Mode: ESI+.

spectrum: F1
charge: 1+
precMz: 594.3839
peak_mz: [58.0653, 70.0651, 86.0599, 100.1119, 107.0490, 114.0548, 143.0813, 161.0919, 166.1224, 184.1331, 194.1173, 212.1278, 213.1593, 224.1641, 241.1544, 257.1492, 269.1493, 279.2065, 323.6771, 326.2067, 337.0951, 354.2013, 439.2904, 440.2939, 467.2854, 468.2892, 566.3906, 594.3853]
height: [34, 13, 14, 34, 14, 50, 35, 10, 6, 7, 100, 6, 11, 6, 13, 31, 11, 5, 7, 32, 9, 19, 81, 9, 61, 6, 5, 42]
Ion C30H52N5O7+, likely [M+H]+ of C30H51N5O7; structure open. Class: Peptidomimetics. RT 5.8 min.
Fragment ions: 594.3853 = C30H52N5O7+ (precursor); 566.3906 = C29H52N5O6+ (CO lost); 467.2854 = C23H39N4O6+ (C7H13NO lost); 439.2904 = C22H39N4O5+ (C8H13NO2 lost); 354.2013 = C17H28N3O5+; 326.2067 = C16H28N3O4+; 279.2065 = C16H27N2O2+; 269.1493 = C13H21N2O4+; 257.1492 = C12H21N2O4+; 241.1544 = C12H21N2O3+; 224.1641 = C13H22NO2+; 213.1593 = C11H21N2O2+; 212.1278 = C11H18NO3+; 194.1173 = C11H16NO2+; 184.1331 = C10H18NO2+; 166.1224 = C10H16NO+; 161.0919 = C6H13N2O3+; 143.0813 = C6H11N2O2+; 114.0548 = C5H8NO2+; 107.0490 = C7H7O+; 100.1119 = C6H14N+; 86.0599 = C4H8NO+; 70.0651 = C4H8N+; 58.0653 = C3H8N+

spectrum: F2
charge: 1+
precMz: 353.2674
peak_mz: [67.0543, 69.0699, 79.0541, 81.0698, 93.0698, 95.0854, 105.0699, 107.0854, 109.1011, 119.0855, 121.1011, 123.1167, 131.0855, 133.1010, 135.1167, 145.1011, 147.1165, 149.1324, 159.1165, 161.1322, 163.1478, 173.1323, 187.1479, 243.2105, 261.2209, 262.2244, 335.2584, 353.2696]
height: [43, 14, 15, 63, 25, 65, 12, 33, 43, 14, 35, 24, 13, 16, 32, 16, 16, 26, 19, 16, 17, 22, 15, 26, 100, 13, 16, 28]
[M+H]+ of MG 18:3, C21H36O4. RT 5.8 min.
Fragment ions: 353.2696 = C21H37O4+ (precursor); 335.2584 = C21H35O3+ (H2O lost); 261.2209 = C18H29O+ (C3H8O3 lost); 243.2105 = C18H27+ (C3H10O4 lost); 187.1479 = C14H19+ (C7H18O4 lost); 173.1323 = C13H17+ (C8H20O4 lost); 163.1478 = C12H19+ (C9H18O4 lost); 161.1322 = C12H17+ (C9H20O4 lost); 159.1165 = C12H15+ (C9H22O4 lost); 149.1324 = C11H17+; 147.1165 = C11H15+; 145.1011 = C11H13+; 135.1167 = C10H15+; 133.1010 = C10H13+; 131.0855 = C10H11+; 123.1167 = C9H15+; 119.0855 = C9H11+; 109.1011 = C8H13+; 107.0854 = C8H11+; 105.0699 = C8H9+; 95.0854 = C7H11+; 93.0698 = C7H9+; 81.0698 = C6H9+; 79.0541 = C6H7+; 69.0699 = C5H9+; 67.0543 = C5H7+

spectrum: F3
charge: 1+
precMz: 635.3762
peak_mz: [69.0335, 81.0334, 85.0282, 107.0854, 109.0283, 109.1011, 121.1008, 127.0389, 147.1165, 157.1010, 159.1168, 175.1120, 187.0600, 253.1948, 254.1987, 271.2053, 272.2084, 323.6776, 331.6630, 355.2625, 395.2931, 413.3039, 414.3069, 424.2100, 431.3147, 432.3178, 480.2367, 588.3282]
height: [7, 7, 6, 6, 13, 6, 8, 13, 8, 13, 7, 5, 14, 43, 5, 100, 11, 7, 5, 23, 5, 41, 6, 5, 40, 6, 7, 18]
Ion C35H55O10+, likely [M+H]+ of C35H54O10; structure open. RT 5.8 min.
Fragment ions: 588.3282 = C33H48O9+•; 431.3147 = C27H43O4+; 413.3039 = C27H41O3+; 395.2931 = C27H39O2+; 355.2625 = C24H35O2+; 271.2053 = C19H27O+; 253.1948 = C19H25+; 187.0600 = C8H11O5+; 175.1120 = C12H15O+; 159.1168 = C12H15+; 157.1010 = C12H13+; 147.1165 = C11H15+; 127.0389 = C6H7O3+; 109.1011 = C8H13+; 109.0283 = C6H5O2+; 107.0854 = C8H11+; 85.0282 = C4H5O2+; 81.0334 = C5H5O+; 69.0335 = C4H5O+

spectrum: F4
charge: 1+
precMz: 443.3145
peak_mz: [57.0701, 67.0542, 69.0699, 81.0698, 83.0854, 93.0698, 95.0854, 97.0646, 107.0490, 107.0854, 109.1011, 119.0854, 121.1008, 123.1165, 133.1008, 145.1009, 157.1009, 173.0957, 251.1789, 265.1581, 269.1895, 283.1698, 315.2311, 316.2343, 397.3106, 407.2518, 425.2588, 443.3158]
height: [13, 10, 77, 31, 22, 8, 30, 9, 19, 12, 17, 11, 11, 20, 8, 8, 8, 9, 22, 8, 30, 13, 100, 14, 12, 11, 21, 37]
The ion is C28H43O4+. RT 5.8 min.
Fragment ions: 443.3158 = C28H43O4+ (precursor); 397.3106 = C27H41O2+ (CH2O2 lost); 315.2311 = C21H31O2+ (C7H12O2 lost); 283.1698 = C19H23O2+ (C9H20O2 lost); 269.1895 = C19H25O+ (C9H18O3 lost); 251.1789 = C19H23+ (C9H20O4 lost); 173.0957 = C12H13O+; 157.1009 = C12H13+; 145.1009 = C11H13+; 133.1008 = C10H13+; 123.1165 = C9H15+; 119.0854 = C9H11+; 109.1011 = C8H13+; 107.0854 = C8H11+; 107.0490 = C7H7O+; 97.0646 = C6H9O+; 95.0854 = C7H11+; 93.0698 = C7H9+; 83.0854 = C6H11+; 81.0698 = C6H9+; 69.0699 = C5H9+; 67.0542 = C5H7+; 57.0701 = C4H9+

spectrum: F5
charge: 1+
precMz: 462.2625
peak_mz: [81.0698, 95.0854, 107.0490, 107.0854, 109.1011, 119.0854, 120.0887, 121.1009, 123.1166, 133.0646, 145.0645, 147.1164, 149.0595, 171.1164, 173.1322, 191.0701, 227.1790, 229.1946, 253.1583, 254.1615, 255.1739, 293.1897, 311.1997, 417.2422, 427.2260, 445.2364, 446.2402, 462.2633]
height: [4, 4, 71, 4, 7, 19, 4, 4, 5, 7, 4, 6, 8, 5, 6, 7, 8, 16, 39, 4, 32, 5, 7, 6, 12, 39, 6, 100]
The ion is C29H36NO4+. RT 5.8 min.
Fragment ions: 462.2633 = C29H36NO4+ (precursor); 445.2364 = C29H33O4+ (NH3 lost); 427.2260 = C29H31O3+ (H2O + NH3 lost); 417.2422 = C28H33O3+ (CH3NO lost); 311.1997 = C21H27O2+ (C8H9NO2 lost); 293.1897 = C21H25O+ (C8H11NO3 lost); 255.1739 = C18H23O+; 253.1583 = C18H21O+; 229.1946 = C17H25+; 227.1790 = C17H23+; 191.0701 = C11H11O3+; 173.1322 = C13H17+; 171.1164 = C13H15+; 149.0595 = C9H9O2+; 147.1164 = C11H15+; 145.0645 = C10H9O+; 133.0646 = C9H9O+; 123.1166 = C9H15+; 119.0854 = C9H11+; 109.1011 = C8H13+; 107.0854 = C8H11+; 107.0490 = C7H7O+; 95.0854 = C7H11+; 81.0698 = C6H9+

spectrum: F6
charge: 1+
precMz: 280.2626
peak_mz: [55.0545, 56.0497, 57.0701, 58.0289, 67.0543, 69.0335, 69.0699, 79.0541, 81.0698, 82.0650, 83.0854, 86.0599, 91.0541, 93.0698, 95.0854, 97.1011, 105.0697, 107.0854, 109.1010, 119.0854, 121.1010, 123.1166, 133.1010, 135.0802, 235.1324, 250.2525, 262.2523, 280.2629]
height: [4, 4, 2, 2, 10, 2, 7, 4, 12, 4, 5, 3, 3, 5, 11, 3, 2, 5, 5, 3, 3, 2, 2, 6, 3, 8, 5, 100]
The ion is C18H34NO+. RT 5.8 min.
Fragment ions: 280.2629 = C18H34NO+ (precursor); 262.2523 = C18H32N+ (H2O lost); 250.2525 = C17H32N+ (CH2O lost); 135.0802 = C9H11O+ (C9H23N lost); 133.1010 = C10H13+ (C8H21NO lost); 123.1166 = C9H15+ (C9H19NO lost); 119.0854 = C9H11+ (C9H23NO lost); 109.1010 = C8H13+ (C10H21NO lost); 107.0854 = C8H11+ (C10H23NO lost); 105.0697 = C8H9+ (C10H25NO lost); 97.1011 = C7H13+ (C11H21NO lost); 95.0854 = C7H11+ (C11H23NO lost); 93.0698 = C7H9+ (C11H25NO lost); 91.0541 = C7H7+ (C11H27NO lost); 86.0599 = C4H8NO+ (C14H26 lost); 83.0854 = C6H11+ (C12H23NO lost); 82.0650 = C5H8N+ (C13H26O lost); 81.0698 = C6H9+ (C12H25NO lost); 79.0541 = C6H7+; 69.0699 = C5H9+; 69.0335 = C4H5O+; 67.0543 = C5H7+; 58.0289 = C2H4NO+; 57.0701 = C4H9+; 56.0497 = C3H6N+; 55.0545 = C4H7+

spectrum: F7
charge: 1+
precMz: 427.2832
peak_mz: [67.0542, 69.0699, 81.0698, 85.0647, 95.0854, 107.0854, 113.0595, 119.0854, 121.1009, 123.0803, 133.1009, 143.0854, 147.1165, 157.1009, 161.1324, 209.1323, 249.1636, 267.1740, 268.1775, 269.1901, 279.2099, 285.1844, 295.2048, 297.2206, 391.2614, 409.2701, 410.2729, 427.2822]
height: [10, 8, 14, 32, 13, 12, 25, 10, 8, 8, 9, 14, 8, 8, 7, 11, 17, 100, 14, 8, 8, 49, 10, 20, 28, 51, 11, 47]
The ion is C27H39O4+. RT 5.9 min.
Fragment ions: 427.2822 = C27H39O4+ (precursor); 391.2614 = C27H35O2+ (2 H2O lost); 297.2206 = C21H29O+ (C6H10O3 lost); 295.2048 = C21H27O+ (C6H12O3 lost); 285.1844 = C19H25O2+ (C8H14O2 lost); 279.2099 = C21H27+ (C6H12O4 lost); 269.1901 = C19H25O+ (C8H14O3 lost); 267.1740 = C19H23O+ (C8H16O3 lost); 249.1636 = C19H21+ (C8H18O4 lost); 209.1323 = C16H17+; 161.1324 = C12H17+; 157.1009 = C12H13+; 147.1165 = C11H15+; 143.0854 = C11H11+; 133.1009 = C10H13+; 123.0803 = C8H11O+; 119.0854 = C9H11+; 113.0595 = C6H9O2+; 107.0854 = C8H11+; 95.0854 = C7H11+; 85.0647 = C5H9O+; 81.0698 = C6H9+; 69.0699 = C5H9+; 67.0542 = C5H7+

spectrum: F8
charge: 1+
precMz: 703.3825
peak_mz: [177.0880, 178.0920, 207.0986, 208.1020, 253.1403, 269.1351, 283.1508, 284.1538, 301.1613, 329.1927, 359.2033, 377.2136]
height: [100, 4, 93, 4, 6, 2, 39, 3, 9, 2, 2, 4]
Unknown. RT 5.9 min.

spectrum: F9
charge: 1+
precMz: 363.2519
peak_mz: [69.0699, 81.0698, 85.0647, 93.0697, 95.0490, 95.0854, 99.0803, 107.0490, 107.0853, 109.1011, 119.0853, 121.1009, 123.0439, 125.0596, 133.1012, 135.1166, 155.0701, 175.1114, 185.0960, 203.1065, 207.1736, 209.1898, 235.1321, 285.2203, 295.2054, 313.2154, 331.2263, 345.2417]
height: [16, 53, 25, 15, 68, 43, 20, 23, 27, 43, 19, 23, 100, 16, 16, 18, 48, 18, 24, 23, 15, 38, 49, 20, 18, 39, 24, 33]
The ion is C22H35O4+. RT 5.9 min.
Fragment ions: 345.2417 = C22H33O3+ (H2O lost); 331.2263 = C21H31O3+ (CH4O lost); 313.2154 = C21H29O2+ (CH6O2 lost); 295.2054 = C21H27O+ (CH8O3 lost); 285.2203 = C20H29O+ (C2H6O3 lost); 235.1321 = C14H19O3+ (C8H16O lost); 209.1898 = C14H25O+ (C8H10O3 lost); 207.1736 = C14H23O+ (C8H12O3 lost); 203.1065 = C13H15O2+ (C9H20O2 lost); 185.0960 = C13H13O+ (C9H22O3 lost); 175.1114 = C12H15O+ (C10H20O3 lost); 155.0701 = C8H11O3+; 135.1166 = C10H15+; 133.1012 = C10H13+; 125.0596 = C7H9O2+; 123.0439 = C7H7O2+; 119.0853 = C9H11+; 109.1011 = C8H13+; 107.0853 = C8H11+; 107.0490 = C7H7O+; 99.0803 = C6H11O+; 95.0854 = C7H11+; 95.0490 = C6H7O+; 93.0697 = C7H9+; 85.0647 = C5H9O+; 81.0698 = C6H9+; 69.0699 = C5H9+

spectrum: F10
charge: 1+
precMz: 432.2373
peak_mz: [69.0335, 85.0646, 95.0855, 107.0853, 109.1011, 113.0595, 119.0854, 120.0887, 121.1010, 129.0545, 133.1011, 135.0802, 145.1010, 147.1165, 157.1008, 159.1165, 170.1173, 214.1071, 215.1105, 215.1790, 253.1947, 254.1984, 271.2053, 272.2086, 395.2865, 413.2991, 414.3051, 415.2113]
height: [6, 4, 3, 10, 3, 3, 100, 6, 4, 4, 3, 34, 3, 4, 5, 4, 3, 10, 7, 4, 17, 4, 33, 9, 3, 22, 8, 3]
Ion C24H34NO6+, likely [M+NH4]+ of C24H30O6; structure open. RT 5.9 min.
Chance of each structure for C24H30O6 [M+NH4]+: Eplerenone, COC(=O)C1C=C2CC(=O)CCC2(C)C23OC2CC2(C)C(CCC24CCC(=O)O4)C13, p=0.16; Cc1ccc(C2OCC(C(O)C(O)C3COC(c4ccc(C)c(C)c4)O3)O2)cc1C, p=0.09; Dimethyldibenzylidene sorbitol, Cc1ccc(C2OC3COC(c4ccc(C)c(C)c4)OC3C(C(O)CO)O2)cc1C, p=0.09; CCc1ccc(C2OC3COC(c4ccc(CC)cc4)OC3C(C(O)CO)O2)cc1, p=0.06; Cc1ccc(C2OCC(C3OC(c4ccc(C)c(C)c4)OC3C(O)CO)O2)cc1C, p=0.05; something else, p=0.55
Fragment ions: 271.2053 = C19H27O+ (C5H7NO5 lost); 253.1947 = C19H25+ (C5H9NO6 lost); 214.1071 = C10H16NO4+; 159.1165 = C12H15+; 157.1008 = C12H13+; 147.1165 = C11H15+; 135.0802 = C9H11O+; 119.0854 = C9H11+; 107.0853 = C8H11+; 85.0646 = C5H9O+; 69.0335 = C4H5O+

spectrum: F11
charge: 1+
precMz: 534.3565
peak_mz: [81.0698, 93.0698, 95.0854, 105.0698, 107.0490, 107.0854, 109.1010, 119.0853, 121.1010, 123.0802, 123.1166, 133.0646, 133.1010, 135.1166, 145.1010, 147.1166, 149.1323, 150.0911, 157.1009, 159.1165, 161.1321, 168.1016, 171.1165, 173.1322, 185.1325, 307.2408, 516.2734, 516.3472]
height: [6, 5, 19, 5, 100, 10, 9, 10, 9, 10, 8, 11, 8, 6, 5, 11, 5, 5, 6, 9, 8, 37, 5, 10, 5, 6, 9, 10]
Precursor ion composition C34H48NO4+; no structure assigned. RT 5.9 min.
Fragment ions: 516.3472 = C34H46NO3+ (H2O lost); 307.2408 = C23H31+; 185.1325 = C14H17+; 173.1322 = C13H17+; 171.1165 = C13H15+; 168.1016 = C9H14NO2+; 161.1321 = C12H17+; 159.1165 = C12H15+; 157.1009 = C12H13+; 150.0911 = C9H12NO+; 149.1323 = C11H17+; 147.1166 = C11H15+; 145.1010 = C11H13+; 135.1166 = C10H15+; 133.1010 = C10H13+; 133.0646 = C9H9O+; 123.1166 = C9H15+; 123.0802 = C8H11O+; 119.0853 = C9H11+; 109.1010 = C8H13+; 107.0854 = C8H11+; 107.0490 = C7H7O+; 105.0698 = C8H9+; 95.0854 = C7H11+; 93.0698 = C7H9+; 81.0698 = C6H9+

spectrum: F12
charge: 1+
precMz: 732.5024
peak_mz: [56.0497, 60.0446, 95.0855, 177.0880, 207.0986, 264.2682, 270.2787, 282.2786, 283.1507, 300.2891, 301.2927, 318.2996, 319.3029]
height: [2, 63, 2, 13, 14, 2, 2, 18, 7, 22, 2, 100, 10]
Not annotated. RT 5.9 min.

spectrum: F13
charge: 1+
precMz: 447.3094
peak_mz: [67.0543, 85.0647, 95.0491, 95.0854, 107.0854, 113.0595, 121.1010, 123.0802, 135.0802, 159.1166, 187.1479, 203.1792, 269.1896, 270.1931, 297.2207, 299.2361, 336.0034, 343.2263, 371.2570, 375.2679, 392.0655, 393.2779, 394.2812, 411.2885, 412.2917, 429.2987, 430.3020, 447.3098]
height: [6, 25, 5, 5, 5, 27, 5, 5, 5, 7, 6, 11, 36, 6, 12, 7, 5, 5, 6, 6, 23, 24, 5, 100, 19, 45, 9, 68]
The ion is C27H43O5+. RT 5.9 min.
Fragment ions: 447.3098 = C27H43O5+ (precursor); 429.2987 = C27H41O4+ (H2O lost); 411.2885 = C27H39O3+ (2 H2O lost); 393.2779 = C27H37O2+ (3 H2O lost); 375.2679 = C27H35O+ (H8O4 lost); 371.2570 = C24H35O3+ (C3H8O2 lost); 343.2263 = C22H31O3+ (C5H12O2 lost); 299.2361 = C21H31O+ (C6H12O4 lost); 297.2207 = C21H29O+ (C6H14O4 lost); 269.1896 = C19H25O+ (C8H18O4 lost); 203.1792 = C15H23+; 187.1479 = C14H19+; 159.1166 = C12H15+; 135.0802 = C9H11O+; 123.0802 = C8H11O+; 113.0595 = C6H9O2+; 107.0854 = C8H11+; 95.0854 = C7H11+; 95.0491 = C6H7O+; 85.0647 = C5H9O+; 67.0543 = C5H7+

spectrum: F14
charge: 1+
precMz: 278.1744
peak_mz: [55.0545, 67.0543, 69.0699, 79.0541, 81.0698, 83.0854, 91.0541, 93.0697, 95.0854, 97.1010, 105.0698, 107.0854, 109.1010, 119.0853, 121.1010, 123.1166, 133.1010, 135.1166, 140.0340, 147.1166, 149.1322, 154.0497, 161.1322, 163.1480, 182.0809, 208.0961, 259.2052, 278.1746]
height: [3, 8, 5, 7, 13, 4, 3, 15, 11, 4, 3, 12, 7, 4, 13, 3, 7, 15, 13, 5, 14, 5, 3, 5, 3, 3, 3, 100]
Ion C16H24NO3+, likely [M+H]+ of C16H23NO3; structure open. RT 6.0 min.
Chance of each structure for C16H23NO3 [M+H]+: Cordypyridone B, C=CC1(C)CC(C)CC(C)C1c1c(O)ccn(O)c1=O, p=0.17; CC1CC(C)C2c3c(ccn(O)c3=O)OC(C)C2(C)C1, p=0.08; Asperpyridone A, COn1ccc2c(c1=O)C1C(C)CC(C)CC1C(C)O2, p=0.04; Hypocrellutin A, CC1CC(C)C2c3c(ccn(O)c3=O)OC(C)(C1)C2C, p=0.04; Methyl pyridoxatin, C=CC1CC(C)CC(C)C1c1c(O)ccn(OC)c1=O, p=0.03; something else, p=0.64
Fragment ions: 278.1746 = C16H24NO3+ (precursor); 208.0961 = C11H14NO3+ (C5H10 lost); 182.0809 = C9H12NO3+ (C7H12 lost); 163.1480 = C12H19+ (C4H5NO3 lost); 161.1322 = C12H17+ (C4H7NO3 lost); 154.0497 = C7H8NO3+ (C9H16 lost); 149.1322 = C11H17+ (C5H7NO3 lost); 147.1166 = C11H15+ (C5H9NO3 lost); 140.0340 = C6H6NO3+ (C10H18 lost); 135.1166 = C10H15+ (C6H9NO3 lost); 133.1010 = C10H13+ (C6H11NO3 lost); 123.1166 = C9H15+ (C7H9NO3 lost); 119.0853 = C9H11+ (C7H13NO3 lost); 109.1010 = C8H13+ (C8H11NO3 lost); 107.0854 = C8H11+ (C8H13NO3 lost); 105.0698 = C8H9+ (C8H15NO3 lost); 97.1010 = C7H13+ (C9H11NO3 lost); 95.0854 = C7H11+ (C9H13NO3 lost); 93.0697 = C7H9+ (C9H15NO3 lost); 91.0541 = C7H7+ (C9H17NO3 lost); 83.0854 = C6H11+ (C10H13NO3 lost); 81.0698 = C6H9+ (C10H15NO3 lost); 79.0541 = C6H7+ (C10H17NO3 lost); 69.0699 = C5H9+; 67.0543 = C5H7+; 55.0545 = C4H7+

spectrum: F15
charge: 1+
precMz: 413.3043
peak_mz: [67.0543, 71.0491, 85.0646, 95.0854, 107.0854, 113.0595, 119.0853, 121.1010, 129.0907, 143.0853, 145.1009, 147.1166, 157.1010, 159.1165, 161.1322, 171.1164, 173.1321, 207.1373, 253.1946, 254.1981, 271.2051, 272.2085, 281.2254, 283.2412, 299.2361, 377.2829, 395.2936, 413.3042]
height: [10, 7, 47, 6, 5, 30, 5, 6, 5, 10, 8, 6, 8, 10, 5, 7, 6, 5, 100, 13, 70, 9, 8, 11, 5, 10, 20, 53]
The ion is C27H41O3+. RT 6.1 min.
Fragment ions: 413.3042 = C27H41O3+ (precursor); 395.2936 = C27H39O2+ (H2O lost); 377.2829 = C27H37O+ (2 H2O lost); 299.2361 = C21H31O+ (C6H10O2 lost); 283.2412 = C21H31+ (C6H10O3 lost); 281.2254 = C21H29+ (C6H12O3 lost); 271.2051 = C19H27O+ (C8H14O2 lost); 253.1946 = C19H25+ (C8H16O3 lost); 207.1373 = C13H19O2+; 173.1321 = C13H17+; 171.1164 = C13H15+; 161.1322 = C12H17+; 159.1165 = C12H15+; 157.1010 = C12H13+; 147.1166 = C11H15+; 145.1009 = C11H13+; 143.0853 = C11H11+; 129.0907 = C7H13O2+; 119.0853 = C9H11+; 113.0595 = C6H9O2+; 107.0854 = C8H11+; 95.0854 = C7H11+; 85.0646 = C5H9O+; 71.0491 = C4H7O+; 67.0543 = C5H7+

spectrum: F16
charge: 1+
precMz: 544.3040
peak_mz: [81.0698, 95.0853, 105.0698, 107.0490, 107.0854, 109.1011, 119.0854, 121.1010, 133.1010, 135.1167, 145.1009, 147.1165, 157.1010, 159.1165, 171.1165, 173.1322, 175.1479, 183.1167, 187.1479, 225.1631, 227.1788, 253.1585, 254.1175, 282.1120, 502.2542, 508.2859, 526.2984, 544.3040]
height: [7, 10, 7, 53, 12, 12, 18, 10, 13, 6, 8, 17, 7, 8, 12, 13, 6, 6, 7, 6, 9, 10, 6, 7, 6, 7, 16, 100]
The ion is C34H42NO5+. RT 6.1 min.
Fragment ions: 544.3040 = C34H42NO5+ (precursor); 282.1120 = C17H16NO3+; 254.1175 = C16H16NO2+; 253.1585 = C18H21O+; 227.1788 = C17H23+; 225.1631 = C17H21+; 187.1479 = C14H19+; 183.1167 = C14H15+; 175.1479 = C13H19+; 173.1322 = C13H17+; 171.1165 = C13H15+; 159.1165 = C12H15+; 157.1010 = C12H13+; 147.1165 = C11H15+; 145.1009 = C11H13+; 135.1167 = C10H15+; 133.1010 = C10H13+; 119.0854 = C9H11+; 109.1011 = C8H13+; 107.0854 = C8H11+; 107.0490 = C7H7O+; 105.0698 = C8H9+; 95.0853 = C7H11+; 81.0698 = C6H9+

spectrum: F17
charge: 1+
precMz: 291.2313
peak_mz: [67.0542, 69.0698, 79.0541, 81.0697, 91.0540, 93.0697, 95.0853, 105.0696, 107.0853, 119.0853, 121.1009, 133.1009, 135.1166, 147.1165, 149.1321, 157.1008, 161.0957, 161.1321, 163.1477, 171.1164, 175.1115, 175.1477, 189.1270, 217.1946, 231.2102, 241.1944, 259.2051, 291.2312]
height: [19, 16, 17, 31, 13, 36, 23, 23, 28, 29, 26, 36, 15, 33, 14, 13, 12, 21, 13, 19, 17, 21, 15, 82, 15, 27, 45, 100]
The ion is C19H31O2+. RT 6.1 min.
Fragment ions: 291.2312 = C19H31O2+ (precursor); 259.2051 = C18H27O+ (CH4O lost); 241.1944 = C18H25+ (CH6O2 lost); 231.2102 = C17H27+ (C2H4O2 lost); 217.1946 = C16H25+ (C3H6O2 lost); 189.1270 = C13H17O+ (C6H14O lost); 175.1477 = C13H19+ (C6H12O2 lost); 175.1115 = C12H15O+ (C7H16O lost); 163.1477 = C12H19+ (C7H12O2 lost); 161.1321 = C12H17+ (C7H14O2 lost); 161.0957 = C11H13O+ (C8H18O lost); 157.1008 = C12H13+ (C7H18O2 lost); 149.1321 = C11H17+ (C8H14O2 lost); 147.1165 = C11H15+ (C8H16O2 lost); 135.1166 = C10H15+ (C9H16O2 lost); 133.1009 = C10H13+ (C9H18O2 lost); 119.0853 = C9H11+ (C10H20O2 lost); 107.0853 = C8H11+ (C11H20O2 lost); 105.0696 = C8H9+ (C11H22O2 lost); 95.0853 = C7H11+ (C12H20O2 lost); 93.0697 = C7H9+ (C12H22O2 lost); 91.0540 = C7H7+; 81.0697 = C6H9+; 79.0541 = C6H7+; 69.0698 = C5H9+; 67.0542 = C5H7+

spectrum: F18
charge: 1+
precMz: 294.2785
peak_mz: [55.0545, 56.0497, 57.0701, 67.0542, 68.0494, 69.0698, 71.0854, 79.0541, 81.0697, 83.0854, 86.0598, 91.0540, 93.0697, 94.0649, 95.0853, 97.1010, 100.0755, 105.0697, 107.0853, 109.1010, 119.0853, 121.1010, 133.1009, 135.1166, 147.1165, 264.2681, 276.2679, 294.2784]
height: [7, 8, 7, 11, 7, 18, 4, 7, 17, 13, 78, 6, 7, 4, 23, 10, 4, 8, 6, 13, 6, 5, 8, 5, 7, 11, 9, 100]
The ion is C19H36NO+. RT 6.1 min.
Fragment ions: 294.2784 = C19H36NO+ (precursor); 276.2679 = C19H34N+ (H2O lost); 264.2681 = C18H34N+ (CH2O lost); 147.1165 = C11H15+ (C8H21NO lost); 135.1166 = C10H15+ (C9H21NO lost); 133.1009 = C10H13+ (C9H23NO lost); 119.0853 = C9H11+ (C10H25NO lost); 109.1010 = C8H13+ (C11H23NO lost); 107.0853 = C8H11+ (C11H25NO lost); 105.0697 = C8H9+ (C11H27NO lost); 100.0755 = C5H10NO+ (C14H26 lost); 97.1010 = C7H13+ (C12H23NO lost); 95.0853 = C7H11+ (C12H25NO lost); 94.0649 = C6H8N+; 93.0697 = C7H9+; 91.0540 = C7H7+; 86.0598 = C4H8NO+; 83.0854 = C6H11+; 81.0697 = C6H9+; 79.0541 = C6H7+; 71.0854 = C5H11+; 69.0698 = C5H9+; 68.0494 = C4H6N+; 67.0542 = C5H7+; 57.0701 = C4H9+; 56.0497 = C3H6N+; 55.0545 = C4H7+

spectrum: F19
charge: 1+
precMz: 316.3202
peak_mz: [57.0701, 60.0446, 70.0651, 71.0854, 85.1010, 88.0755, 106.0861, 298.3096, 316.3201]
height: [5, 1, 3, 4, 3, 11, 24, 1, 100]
The ion is C19H42NO2+. RT 6.1 min.
Fragment ions: 316.3201 = C19H42NO2+ (precursor); 85.1010 = C6H13+; 71.0854 = C5H11+; 57.0701 = C4H9+

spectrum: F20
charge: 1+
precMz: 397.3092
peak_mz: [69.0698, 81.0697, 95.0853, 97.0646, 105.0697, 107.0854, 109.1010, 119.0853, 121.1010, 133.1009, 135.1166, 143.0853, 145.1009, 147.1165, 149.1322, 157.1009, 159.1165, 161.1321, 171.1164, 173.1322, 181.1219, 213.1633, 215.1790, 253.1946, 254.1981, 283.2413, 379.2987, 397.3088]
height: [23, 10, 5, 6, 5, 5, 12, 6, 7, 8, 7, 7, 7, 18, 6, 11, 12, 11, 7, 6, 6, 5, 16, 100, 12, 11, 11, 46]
The ion is C27H41O2+. RT 6.1 min.
Fragment ions: 397.3088 = C27H41O2+ (precursor); 379.2987 = C27H39O+ (H2O lost); 283.2413 = C21H31+ (C6H10O2 lost); 253.1946 = C19H25+ (C8H16O2 lost); 215.1790 = C16H23+ (C11H18O2 lost); 213.1633 = C16H21+ (C11H20O2 lost); 181.1219 = C11H17O2+; 173.1322 = C13H17+; 171.1164 = C13H15+; 161.1321 = C12H17+; 159.1165 = C12H15+; 157.1009 = C12H13+; 149.1322 = C11H17+; 147.1165 = C11H15+; 145.1009 = C11H13+; 143.0853 = C11H11+; 135.1166 = C10H15+; 133.1009 = C10H13+; 119.0853 = C9H11+; 109.1010 = C8H13+; 107.0854 = C8H11+; 105.0697 = C8H9+; 97.0646 = C6H9O+; 95.0853 = C7H11+; 81.0697 = C6H9+; 69.0698 = C5H9+

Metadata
Source: Alternaria
Mass spectrometer: Q Exactive
Run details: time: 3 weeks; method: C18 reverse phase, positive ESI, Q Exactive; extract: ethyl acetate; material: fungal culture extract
Project: Chemical and Genetic Fungal Diversity
